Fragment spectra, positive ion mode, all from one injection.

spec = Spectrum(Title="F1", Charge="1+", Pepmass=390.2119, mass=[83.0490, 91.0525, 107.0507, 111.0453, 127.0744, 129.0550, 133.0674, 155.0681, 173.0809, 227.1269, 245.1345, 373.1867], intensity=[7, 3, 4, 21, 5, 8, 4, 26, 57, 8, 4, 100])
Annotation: Fragments: 373.1867 C18H29O8+, 173.0809 C8H13O4+, 111.0453 C6H7O2+. Likely formula C18H28O8 ([M+NH4]+, ion C18H32NO8+). Eluted at 4.8 min.
Chance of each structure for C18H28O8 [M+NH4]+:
O=C1CCCCC(=O)OCCOC(=O)CCCCC(=O)OCCCCO1 (in silico) (0.11)
not listed (0.89)

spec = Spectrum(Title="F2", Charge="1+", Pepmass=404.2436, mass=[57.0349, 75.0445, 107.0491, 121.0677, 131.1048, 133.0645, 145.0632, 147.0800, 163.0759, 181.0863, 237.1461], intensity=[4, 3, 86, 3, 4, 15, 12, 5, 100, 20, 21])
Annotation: The ion is C23H34NO5+. Eluted at 6.4 min.

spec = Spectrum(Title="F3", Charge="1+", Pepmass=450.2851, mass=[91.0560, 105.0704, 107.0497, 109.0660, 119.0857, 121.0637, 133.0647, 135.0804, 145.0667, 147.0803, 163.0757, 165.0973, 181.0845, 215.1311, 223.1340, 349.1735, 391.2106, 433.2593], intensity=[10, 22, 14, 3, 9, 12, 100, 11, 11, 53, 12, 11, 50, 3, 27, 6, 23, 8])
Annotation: Assigned ions: 391.2106 C22H31O6+, 223.1340 C13H19O3+, 181.0845 C10H13O3+, 147.0803 C10H11O+, 133.0647 C9H9O+, 105.0704 C8H9+. Likely formula C25H36O6 ([M+NH4]+, ion C25H40NO6+). Class: Benzene and substituted derivatives. Eluted at 6.3 min.

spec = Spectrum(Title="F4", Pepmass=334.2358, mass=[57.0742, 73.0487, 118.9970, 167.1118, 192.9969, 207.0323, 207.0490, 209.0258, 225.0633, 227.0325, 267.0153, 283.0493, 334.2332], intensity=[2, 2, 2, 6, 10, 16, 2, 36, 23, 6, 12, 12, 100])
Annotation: No annotation. Eluted at 6.6 min.

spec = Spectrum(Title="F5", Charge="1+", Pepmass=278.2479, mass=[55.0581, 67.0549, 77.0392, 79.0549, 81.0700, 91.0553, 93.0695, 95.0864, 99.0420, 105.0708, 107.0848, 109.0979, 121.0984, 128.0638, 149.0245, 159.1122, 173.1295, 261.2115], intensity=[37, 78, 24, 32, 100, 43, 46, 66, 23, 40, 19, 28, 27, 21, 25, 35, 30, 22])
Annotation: Assigned ions: 81.0700 C6H9+, 67.0549 C5H7+. The ion is C18H32NO+. Eluted at 5.5 min.

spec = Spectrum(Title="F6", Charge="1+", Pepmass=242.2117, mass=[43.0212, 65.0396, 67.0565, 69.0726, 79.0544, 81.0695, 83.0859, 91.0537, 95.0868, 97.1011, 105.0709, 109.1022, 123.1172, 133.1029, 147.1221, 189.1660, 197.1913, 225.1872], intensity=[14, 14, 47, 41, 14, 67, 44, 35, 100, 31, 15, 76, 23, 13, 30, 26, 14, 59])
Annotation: The ion is C14H28NO2+. Eluted at 5.3 min.

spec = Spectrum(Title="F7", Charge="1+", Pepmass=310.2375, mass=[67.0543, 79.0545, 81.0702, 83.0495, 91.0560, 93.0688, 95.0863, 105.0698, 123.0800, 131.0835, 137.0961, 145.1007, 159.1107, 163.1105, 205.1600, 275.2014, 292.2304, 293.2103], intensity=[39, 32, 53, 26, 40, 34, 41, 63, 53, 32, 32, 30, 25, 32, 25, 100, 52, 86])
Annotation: The ion is C18H32NO3+. Eluted at 5.4 min.

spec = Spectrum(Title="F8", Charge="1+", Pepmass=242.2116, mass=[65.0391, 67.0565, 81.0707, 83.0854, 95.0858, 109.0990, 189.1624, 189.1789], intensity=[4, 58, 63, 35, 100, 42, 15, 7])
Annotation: Assigned ions: 189.1624 C14H21+, 95.0858 C7H11+, 83.0854 C6H11+, 81.0707 C6H9+. The ion is C14H28NO2+. Eluted at 5.6 min.

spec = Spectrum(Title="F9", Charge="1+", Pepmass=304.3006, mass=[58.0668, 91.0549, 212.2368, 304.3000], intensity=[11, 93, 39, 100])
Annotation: Assigned ions: 212.2368 C14H30N+, 91.0549 C7H7+. Benzododecinium, CCCCCCCCCCCC[N+](C)(C)Cc1ccccc1 or a close isomer (C21H38N, [M]+). Eluted at 6.3 min.
Chance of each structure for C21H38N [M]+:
Benzododecinium, CCCCCCCCCCCC[N+](C)(C)Cc1ccccc1 (0.48)
not listed (0.52)

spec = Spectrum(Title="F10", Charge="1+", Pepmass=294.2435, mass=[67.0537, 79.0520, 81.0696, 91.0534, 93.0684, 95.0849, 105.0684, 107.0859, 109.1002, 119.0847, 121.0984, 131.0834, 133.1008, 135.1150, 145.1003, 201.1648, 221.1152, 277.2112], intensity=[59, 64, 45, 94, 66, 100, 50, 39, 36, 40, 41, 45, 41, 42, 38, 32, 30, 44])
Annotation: Peaks explained: 133.1008 C10H13+, 119.0847 C9H11+, 95.0849 C7H11+, 91.0534 C7H7+, 81.0696 C6H9+, 67.0537 C5H7+. The ion is C18H32NO2+. Eluted at 6.3 min.

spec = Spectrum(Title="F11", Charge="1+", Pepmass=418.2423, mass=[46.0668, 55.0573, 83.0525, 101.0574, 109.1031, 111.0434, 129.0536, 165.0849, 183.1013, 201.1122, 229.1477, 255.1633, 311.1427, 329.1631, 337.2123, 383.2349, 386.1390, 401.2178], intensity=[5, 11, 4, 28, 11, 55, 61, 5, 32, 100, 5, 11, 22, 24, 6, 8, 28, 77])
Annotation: The ion is C20H36NO8+. Eluted at 5.3 min.

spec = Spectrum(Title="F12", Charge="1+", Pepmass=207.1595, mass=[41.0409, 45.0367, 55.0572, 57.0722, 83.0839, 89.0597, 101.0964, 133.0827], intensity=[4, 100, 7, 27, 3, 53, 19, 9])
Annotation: Triethylene glycol monobutyl ether, C10H22O4, [M+H]+, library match (level 2). SMILES CCCCOCCOCCOCCO. Compound class: Organooxygen compounds. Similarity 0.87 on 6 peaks. Eluted at 3.6 min.

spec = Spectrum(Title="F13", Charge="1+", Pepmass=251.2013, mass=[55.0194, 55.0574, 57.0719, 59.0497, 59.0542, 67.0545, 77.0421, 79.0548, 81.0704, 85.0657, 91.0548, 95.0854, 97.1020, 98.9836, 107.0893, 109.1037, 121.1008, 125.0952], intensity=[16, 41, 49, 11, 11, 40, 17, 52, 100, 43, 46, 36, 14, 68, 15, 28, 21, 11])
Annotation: The ion is C16H27O2+. Eluted at 5.2 min.

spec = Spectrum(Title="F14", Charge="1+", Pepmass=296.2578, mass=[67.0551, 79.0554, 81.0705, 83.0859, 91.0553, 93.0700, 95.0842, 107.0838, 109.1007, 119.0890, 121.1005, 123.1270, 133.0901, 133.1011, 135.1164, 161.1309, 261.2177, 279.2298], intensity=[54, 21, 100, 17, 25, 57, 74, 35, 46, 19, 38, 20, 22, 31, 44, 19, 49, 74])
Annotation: The ion is C18H34NO2+. Eluted at 5.3 min.

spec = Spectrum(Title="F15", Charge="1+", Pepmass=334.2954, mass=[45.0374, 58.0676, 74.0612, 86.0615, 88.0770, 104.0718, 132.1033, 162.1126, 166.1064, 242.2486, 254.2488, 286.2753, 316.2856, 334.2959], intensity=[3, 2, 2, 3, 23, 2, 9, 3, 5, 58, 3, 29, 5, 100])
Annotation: Fragment formulas: 286.2753 C17H36NO2+, 242.2486 C15H32NO+. Likely formula C18H39NO4 ([M+H]+, ion C18H40NO4+). Class: Organonitrogen compounds. Eluted at 5.9 min.
Chance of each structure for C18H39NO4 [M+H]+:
CCCCCCCCCCCC[N+]([O-])(CCO)CCOCCO (in silico) (0.12)
3-[2,3-dihydroxypropyl(dodecyl)amino]propane-1,2-diol, CCCCCCCCCCCCN(CC(O)CO)CC(O)CO (0.11)
not listed (0.77)

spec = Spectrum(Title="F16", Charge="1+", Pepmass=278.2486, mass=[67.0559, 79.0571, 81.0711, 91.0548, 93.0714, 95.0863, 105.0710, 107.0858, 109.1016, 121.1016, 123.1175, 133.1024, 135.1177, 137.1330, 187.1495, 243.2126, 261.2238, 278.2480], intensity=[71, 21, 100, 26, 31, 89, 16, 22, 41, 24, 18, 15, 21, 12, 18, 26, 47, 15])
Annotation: The ion is C18H32NO+. Class: Fatty Acyls. Eluted at 6.4 min.

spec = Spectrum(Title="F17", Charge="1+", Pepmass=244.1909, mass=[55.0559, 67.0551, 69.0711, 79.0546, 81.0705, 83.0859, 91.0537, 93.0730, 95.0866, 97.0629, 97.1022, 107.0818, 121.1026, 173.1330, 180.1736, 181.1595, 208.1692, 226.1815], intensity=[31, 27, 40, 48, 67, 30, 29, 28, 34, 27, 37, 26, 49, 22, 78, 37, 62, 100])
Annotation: Main product ions: 226.1815 C13H24NO2+, 208.1692 C13H22NO+, 180.1736 C12H22N+, 81.0705 C6H9+. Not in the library, but it fragments like Brassylic acid (O=C(O)CCCCCCCCCCCC(=O)O) offset by -0.9840 = +HN -O. (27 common, 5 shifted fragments) That gives C13H25NO3 ([M+H]+). The scaffold is a hypothesis. Eluted at 4.9 min.

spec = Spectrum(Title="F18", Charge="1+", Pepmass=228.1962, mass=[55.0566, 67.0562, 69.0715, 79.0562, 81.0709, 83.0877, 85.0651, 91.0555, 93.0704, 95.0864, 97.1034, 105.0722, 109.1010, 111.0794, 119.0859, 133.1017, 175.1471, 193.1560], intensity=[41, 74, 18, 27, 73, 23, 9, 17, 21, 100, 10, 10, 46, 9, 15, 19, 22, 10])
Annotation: Peaks explained: 175.1471 C13H19+, 109.1010 C8H13+, 95.0864 C7H11+, 81.0709 C6H9+. The ion is C13H26NO2+. Eluted at 5.2 min.

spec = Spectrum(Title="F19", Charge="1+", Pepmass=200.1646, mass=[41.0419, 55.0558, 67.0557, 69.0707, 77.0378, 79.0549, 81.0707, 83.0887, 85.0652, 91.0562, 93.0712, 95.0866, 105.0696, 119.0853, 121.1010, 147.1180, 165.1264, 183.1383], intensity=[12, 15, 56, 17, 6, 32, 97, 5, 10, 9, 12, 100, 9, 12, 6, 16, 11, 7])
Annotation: The ion is C11H22NO2+. Eluted at 4.1 min.

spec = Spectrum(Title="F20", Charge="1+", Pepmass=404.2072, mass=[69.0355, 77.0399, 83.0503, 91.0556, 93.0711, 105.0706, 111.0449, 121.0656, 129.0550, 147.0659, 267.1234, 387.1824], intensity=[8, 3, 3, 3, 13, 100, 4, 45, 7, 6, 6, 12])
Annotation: Main product ions: 121.0656 C8H9O+, 105.0706 C8H9+. The ion is C22H30NO6+. Eluted at 5.4 min.

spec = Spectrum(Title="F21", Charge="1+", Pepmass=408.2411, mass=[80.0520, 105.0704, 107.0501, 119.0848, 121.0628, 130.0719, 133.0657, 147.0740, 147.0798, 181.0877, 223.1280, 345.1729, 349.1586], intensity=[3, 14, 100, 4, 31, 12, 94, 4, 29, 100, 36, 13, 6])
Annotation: Main product ions: 181.0877 C10H13O3+, 147.0798 C10H11O+, 133.0657 C9H9O+, 107.0501 C7H7O+. Likely formula C22H30O6 ([M+NH4]+, ion C22H34NO6+). Eluted at 5.1 min.

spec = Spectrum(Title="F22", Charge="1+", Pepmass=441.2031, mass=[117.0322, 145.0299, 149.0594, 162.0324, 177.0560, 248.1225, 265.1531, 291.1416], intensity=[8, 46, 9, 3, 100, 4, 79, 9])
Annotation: Characteristic ions: 177.0560 feruloyl acylium. [M+H]+ of Diferuloyl putrescine (C24H28N2O6); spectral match. COc1cc(C=CC(=O)NCCCCNC(=O)C=Cc2ccc(O)c(OC)c2)ccc1O. Class: Benzenoids / Phenols. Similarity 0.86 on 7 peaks. Eluted at 3.5 min.

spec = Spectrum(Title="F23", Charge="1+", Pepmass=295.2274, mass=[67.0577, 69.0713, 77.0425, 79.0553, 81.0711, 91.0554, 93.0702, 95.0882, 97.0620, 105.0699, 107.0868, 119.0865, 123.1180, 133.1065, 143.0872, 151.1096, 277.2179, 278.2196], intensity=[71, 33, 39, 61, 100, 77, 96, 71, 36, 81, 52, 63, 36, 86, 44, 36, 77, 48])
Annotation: The ion is C18H31O3+. Eluted at 6.2 min.

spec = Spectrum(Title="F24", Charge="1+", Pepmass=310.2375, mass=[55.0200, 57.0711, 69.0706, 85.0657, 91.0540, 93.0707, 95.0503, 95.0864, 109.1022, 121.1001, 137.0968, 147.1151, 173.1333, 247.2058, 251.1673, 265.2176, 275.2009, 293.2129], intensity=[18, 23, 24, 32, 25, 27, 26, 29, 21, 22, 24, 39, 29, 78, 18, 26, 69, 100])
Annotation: The ion is C18H32NO3+. Eluted at 5.9 min.

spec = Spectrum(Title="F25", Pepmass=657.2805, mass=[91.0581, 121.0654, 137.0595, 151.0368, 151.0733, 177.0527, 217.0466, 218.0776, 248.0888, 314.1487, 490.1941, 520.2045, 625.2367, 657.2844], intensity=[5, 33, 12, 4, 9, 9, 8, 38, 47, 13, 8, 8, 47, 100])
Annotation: Not annotated. Eluted at 3.8 min.

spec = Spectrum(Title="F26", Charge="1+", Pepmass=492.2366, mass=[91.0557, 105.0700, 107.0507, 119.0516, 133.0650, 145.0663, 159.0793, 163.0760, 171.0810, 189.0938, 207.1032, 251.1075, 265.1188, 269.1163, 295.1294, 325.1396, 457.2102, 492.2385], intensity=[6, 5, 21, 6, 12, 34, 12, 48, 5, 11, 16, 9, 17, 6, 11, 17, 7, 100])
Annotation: Likely formula C29H30O6 ([M+NH4]+, ion C29H34NO6+). Eluted at 6.1 min.
Chance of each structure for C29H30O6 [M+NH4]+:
CC(c1ccc(OCC2CO2)cc1)(c1ccc(OCC2CO2)cc1)c1ccc(OCC2CO2)cc1 (0.12)
c1cc(OCC2CO2)ccc1Cc1ccc(OCC2CO2)c(Cc2ccc(OCC3CO3)cc2)c1 (0.05)
not listed (0.83)

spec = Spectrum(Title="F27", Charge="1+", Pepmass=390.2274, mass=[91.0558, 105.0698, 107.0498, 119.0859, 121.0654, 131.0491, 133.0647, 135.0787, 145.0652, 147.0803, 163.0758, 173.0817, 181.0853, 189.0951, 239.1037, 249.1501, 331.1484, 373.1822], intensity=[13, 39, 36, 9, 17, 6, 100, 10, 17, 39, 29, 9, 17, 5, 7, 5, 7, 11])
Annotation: Fragment formulas: 147.0803 C10H11O+, 133.0647 C9H9O+, 105.0698 C8H9+. The ion is C22H32NO5+. Eluted at 6.1 min.

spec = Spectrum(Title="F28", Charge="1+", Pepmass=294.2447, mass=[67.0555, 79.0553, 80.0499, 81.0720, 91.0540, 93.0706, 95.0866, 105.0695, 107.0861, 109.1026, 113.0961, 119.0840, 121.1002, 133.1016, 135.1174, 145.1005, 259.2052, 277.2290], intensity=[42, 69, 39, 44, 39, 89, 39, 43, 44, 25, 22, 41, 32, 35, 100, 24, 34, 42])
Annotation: The ion is C18H32NO2+. Eluted at 4.6 min.

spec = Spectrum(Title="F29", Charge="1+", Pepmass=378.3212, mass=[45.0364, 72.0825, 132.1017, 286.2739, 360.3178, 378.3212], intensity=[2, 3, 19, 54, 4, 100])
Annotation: The ion is C20H44NO5+. Eluted at 5.8 min.
Chance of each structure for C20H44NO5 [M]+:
CCCCCCCCCCCC[N+](CCO)(CC(O)CO)CC(O)CO (in silico) (0.20)
not listed (0.80)

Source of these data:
Source given for the study: unidentified soil organisms
Instrument: TripleTOF 5600
Method: positive mode, TripleTOF 5600
Material: soil
Title: Nitrogen deposition soil samples
Tags: untargeted soil metabolomics
